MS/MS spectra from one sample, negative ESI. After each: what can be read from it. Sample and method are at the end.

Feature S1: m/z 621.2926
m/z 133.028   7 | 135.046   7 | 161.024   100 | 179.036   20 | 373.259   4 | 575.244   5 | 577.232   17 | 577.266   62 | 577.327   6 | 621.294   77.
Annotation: C32H45O12-; most likely C32H46O12 as [M-H]-. No structure assigned. Likely class: Prenol lipids. Elutes at 4.4 min. Collision energy 30.
Assigned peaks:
- 621.294 precursor
- 577.266 C30H41O11- (C2H4O lost)
- 373.259 C20H37O6-
- 161.024 C9H5O3-
- 135.046 C8H7O2-

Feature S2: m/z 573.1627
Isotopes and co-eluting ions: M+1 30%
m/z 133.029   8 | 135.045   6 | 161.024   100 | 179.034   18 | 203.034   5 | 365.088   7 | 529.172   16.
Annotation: C28H29O13-; most likely C28H30O13 as [M-H]-. No structure assigned. Likely class: Organooxygen compounds. Elutes at 4.2 min. Collision energy 30.
Assigned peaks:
- 529.172 C27H29O11- (CO2 lost)
- 365.088 C17H17O9-
- 203.034 C11H7O4-
- 179.034 C9H7O4-
- 161.024 C9H5O3-
- 135.045 C8H7O2-
- 133.029 C8H5O2-

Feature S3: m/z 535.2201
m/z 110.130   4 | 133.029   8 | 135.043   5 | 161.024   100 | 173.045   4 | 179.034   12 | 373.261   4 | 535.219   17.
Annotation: C27H35O11-; most likely C27H36O11 as [M-H]-. No structure assigned. Elutes at 4.3 min. Collision energy 30.
Assigned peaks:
- 535.219 precursor
- 179.034 C9H7O4-
- 173.045 C7H9O5-
- 161.024 C9H5O3-
- 133.029 C8H5O2-

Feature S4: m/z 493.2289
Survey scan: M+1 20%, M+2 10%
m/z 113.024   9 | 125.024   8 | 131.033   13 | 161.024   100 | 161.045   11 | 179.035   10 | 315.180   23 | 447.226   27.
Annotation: The ion is C22H37O12-. Elutes at 4.4 min. Collision energy 30.
Assigned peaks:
- 315.180 C16H27O6- (C6H10O6 lost)
- 179.035 C9H7O4-
- 161.045 C6H9O5-
- 161.024 C9H5O3-
- 125.024 C6H5O3-
- 113.024 C5H5O3-

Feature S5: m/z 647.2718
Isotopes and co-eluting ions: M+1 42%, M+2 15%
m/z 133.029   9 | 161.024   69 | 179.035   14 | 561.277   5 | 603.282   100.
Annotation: C33H43O13-; most likely C33H44O13 as [M-H]-. No structure assigned. Elutes at 5.1 min. Collision energy 30.
Assigned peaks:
- 603.282 C32H43O11- (CO2 lost)
- 179.035 C9H7O4-
- 161.024 C9H5O3-
- 133.029 C8H5O2-

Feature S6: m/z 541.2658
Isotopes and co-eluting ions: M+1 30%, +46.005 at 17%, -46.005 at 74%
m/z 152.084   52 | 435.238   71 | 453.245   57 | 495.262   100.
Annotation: The ion is C27H41O11-. Elutes at 4.4 min. Collision energy 30.
Assigned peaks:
- 495.262 C26H39O9- (CH2O2 lost)
- 435.238 C24H35O7- (C3H6O4 lost)
- 152.084 C9H12O2-•

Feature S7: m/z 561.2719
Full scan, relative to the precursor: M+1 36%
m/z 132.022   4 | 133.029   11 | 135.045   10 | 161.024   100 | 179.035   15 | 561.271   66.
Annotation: C30H41O10-; most likely C30H42O10 as [M-H]-. No structure assigned. Likely class: Prenol lipids. Elutes at 4.8 min. Collision energy 30.
Assigned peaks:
- 561.271 precursor
- 179.035 C9H7O4-
- 161.024 C9H5O3-
- 135.045 C8H7O2-
- 133.029 C8H5O2-

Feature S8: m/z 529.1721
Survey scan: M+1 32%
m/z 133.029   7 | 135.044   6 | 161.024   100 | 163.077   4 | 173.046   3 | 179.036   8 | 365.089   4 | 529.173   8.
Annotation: C27H29O11-; most likely C27H30O11 as [M-H]-. No structure assigned. Likely class: Organooxygen compounds. Elutes at 4.2 min. Collision energy 30.
Assigned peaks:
- 529.173 precursor
- 179.036 C9H7O4-
- 161.024 C9H5O3-
- 135.044 C8H7O2-
- 133.029 C8H5O2-

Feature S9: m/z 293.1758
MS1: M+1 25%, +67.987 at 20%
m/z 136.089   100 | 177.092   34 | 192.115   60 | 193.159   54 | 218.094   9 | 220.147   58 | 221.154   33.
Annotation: The ion is C17H25O4-. Likely class: Prenol lipids. Elutes at 5.0 min. Collision energy 30.
Assigned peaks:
- 221.154 C14H21O2- (C3H4O2 lost)
- 220.147 C14H20O2-•
- 193.159 C13H21O- (C4H4O3 lost)
- 192.115 C12H16O2-•
- 177.092 C11H13O2- (C6H12O2 lost)
- 136.089 C9H12O-•

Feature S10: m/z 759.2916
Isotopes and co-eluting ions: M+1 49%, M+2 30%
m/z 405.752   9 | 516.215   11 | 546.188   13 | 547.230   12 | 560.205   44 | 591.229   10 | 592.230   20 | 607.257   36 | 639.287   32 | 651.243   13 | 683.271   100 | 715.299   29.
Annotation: No confident match or formula. Elutes at 4.3 min. Collision energy 30.

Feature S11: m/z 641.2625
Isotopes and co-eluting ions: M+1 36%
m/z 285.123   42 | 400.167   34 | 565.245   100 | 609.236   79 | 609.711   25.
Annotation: C35H37N4O8-; most likely C35H38N4O8 as [M-H]-. No structure assigned. Elutes at 4.7 min. Collision energy 30.
Assigned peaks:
- 609.236 C34H33N4O7- (CH4O lost)
- 565.245 C33H33N4O5- (C2H4O3 lost)
- 400.167 C24H22N3O3-
- 285.123 C16H17N2O3-
Possible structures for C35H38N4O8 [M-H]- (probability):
- Ep-PxB-6, C=CC1=C(C)C(=Cc2[nH]c(C3c4[nH]c(Cc5[nH]c(C=O)c(C)c5CCO)c(C)c4C(=O)C3C(=O)OC)c(CCC(=O)O)c2C)NC1=O 0.30
- C=CC1=C(C)C(Cc2[nH]c(C3c4[nH]c(Cc5[nH]c(C=O)c(C=O)c5CC)c(C)c4C(=O)C3C(=O)OC)c(CCC(=O)O)c2C)NC1=O (in silico) 0.04
- other 0.66

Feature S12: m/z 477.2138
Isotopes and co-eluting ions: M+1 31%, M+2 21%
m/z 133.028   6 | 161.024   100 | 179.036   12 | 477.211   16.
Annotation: C25H33O9-; most likely C25H34O9 as [M-H]-. No structure assigned. Elutes at 4.9 min. Collision energy 30.
Assigned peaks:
- 477.211 precursor
- 179.036 C9H7O4-
- 161.024 C9H5O3-

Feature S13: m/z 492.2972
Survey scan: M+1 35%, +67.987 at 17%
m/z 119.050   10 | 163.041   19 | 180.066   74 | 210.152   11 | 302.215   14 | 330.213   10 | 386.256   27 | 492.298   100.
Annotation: C27H42NO7-; most likely C27H43NO7 as [M-H]-. No structure assigned. Likely class: Carboxylic acids and derivatives. Elutes at 4.4 min. Collision energy 30.
Assigned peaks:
- 492.298 precursor
- 386.256 C20H36NO6- (C7H6O lost)
- 180.066 C9H10NO3-
- 119.050 C8H7O-

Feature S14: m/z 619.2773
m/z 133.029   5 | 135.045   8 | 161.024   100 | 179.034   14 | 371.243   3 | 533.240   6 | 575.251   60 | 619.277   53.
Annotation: C32H43O12-; most likely C32H44O12 as [M-H]-. No structure assigned. Elutes at 4.2 min. Collision energy 30.
Assigned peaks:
- 619.277 precursor
- 575.251 C30H39O11- (C2H4O lost)
- 533.240 C28H37O10- (C4H6O2 lost)
- 179.034 C9H7O4-
- 161.024 C9H5O3-
- 135.045 C8H7O2-
- 133.029 C8H5O2-

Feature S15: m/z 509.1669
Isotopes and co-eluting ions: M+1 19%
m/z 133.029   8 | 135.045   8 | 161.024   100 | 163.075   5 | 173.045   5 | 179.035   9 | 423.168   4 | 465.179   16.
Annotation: C24H29O12-; most likely C24H30O12 as [M-H]-. No structure assigned. Elutes at 4.2 min. Collision energy 30.
Assigned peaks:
- 179.035 C9H7O4-
- 173.045 C7H9O5-
- 161.024 C9H5O3-
- 135.045 C8H7O2-
- 133.029 C8H5O2-

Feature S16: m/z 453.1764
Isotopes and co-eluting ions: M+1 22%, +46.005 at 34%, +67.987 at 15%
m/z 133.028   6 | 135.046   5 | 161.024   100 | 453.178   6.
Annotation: C22H29O10-; most likely C22H30O10 as [M-H]-. No structure assigned. Elutes at 4.2 min. Collision energy 30.
Assigned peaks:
- 453.178 precursor
- 161.024 C9H5O3-
- 135.046 C8H7O2-

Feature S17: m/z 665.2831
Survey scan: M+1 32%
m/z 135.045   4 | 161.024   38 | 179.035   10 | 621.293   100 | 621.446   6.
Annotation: C33H45O14-; most likely C33H46O14 as [M-H]-. No structure assigned. Likely class: Prenol lipids. Elutes at 4.4 min. Collision energy 30.
Assigned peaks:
- 621.293 C32H45O12- (CO2 lost)
- 179.035 C9H7O4-
- 161.024 C9H5O3-

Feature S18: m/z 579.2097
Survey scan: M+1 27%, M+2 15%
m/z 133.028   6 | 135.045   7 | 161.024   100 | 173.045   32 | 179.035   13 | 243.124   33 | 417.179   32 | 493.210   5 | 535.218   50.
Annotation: C28H35O13-; most likely C28H36O13 as [M-H]-. No structure assigned. Elutes at 4.2 min. Collision energy 30.
Assigned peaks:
- 535.218 C27H35O11- (CO2 lost)
- 243.124 C12H19O5-
- 179.035 C9H7O4-
- 173.045 C7H9O5-
- 161.024 C9H5O3-
- 135.045 C8H7O2-

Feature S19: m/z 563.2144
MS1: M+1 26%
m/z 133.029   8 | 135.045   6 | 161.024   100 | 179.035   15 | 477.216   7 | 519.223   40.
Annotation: C28H35O12-; most likely C28H36O12 as [M-H]-. No structure assigned. Elutes at 4.8 min. Collision energy 30.
Assigned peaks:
- 519.223 C27H35O10- (CO2 lost)
- 179.035 C9H7O4-
- 161.024 C9H5O3-
- 135.045 C8H7O2-
- 133.029 C8H5O2-

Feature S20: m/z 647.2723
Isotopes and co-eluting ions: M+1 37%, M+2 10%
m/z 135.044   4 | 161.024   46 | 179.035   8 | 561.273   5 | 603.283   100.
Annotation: C33H43O13-; most likely C33H44O13 as [M-H]-. No structure assigned. Elutes at 4.6 min. Collision energy 30.
Assigned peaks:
- 603.283 C32H43O11- (CO2 lost)
- 179.035 C9H7O4-
- 161.024 C9H5O3-

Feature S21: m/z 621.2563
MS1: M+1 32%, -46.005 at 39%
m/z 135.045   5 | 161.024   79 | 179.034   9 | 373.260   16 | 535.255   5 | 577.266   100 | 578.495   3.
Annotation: The ion is C31H41O13-. Elutes at 4.2 min. Collision energy 30.
Assigned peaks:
- 577.266 C30H41O11- (CO2 lost)
- 535.255 C28H39O10- (C3H2O3 lost)
- 179.034 C9H7O4-
- 161.024 C9H5O3-
- 135.045 C8H7O2-

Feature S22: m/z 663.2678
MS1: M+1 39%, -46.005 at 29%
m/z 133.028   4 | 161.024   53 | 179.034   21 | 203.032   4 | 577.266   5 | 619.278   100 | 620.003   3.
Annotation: The ion is C33H43O14-. Elutes at 4.3 min. Collision energy 30.
Assigned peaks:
- 619.278 C32H43O12- (CO2 lost)
- 577.266 C30H41O11- (C3H2O3 lost)
- 179.034 C9H7O4-
- 161.024 C9H5O3-

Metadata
Sample origin: Ipomoea batatas
Instrument: Shimadzu LCMS-9030
Sample: material: leaves; extract: 80% methanol; method: reversed-phase C18, negative mode, Shimadzu LCMS-9030 qTOF; strain: Jane; chromatography: Reversed phase; Shim pack Velox C18 (100 x 2.1 mm, 2.7 um)
Study: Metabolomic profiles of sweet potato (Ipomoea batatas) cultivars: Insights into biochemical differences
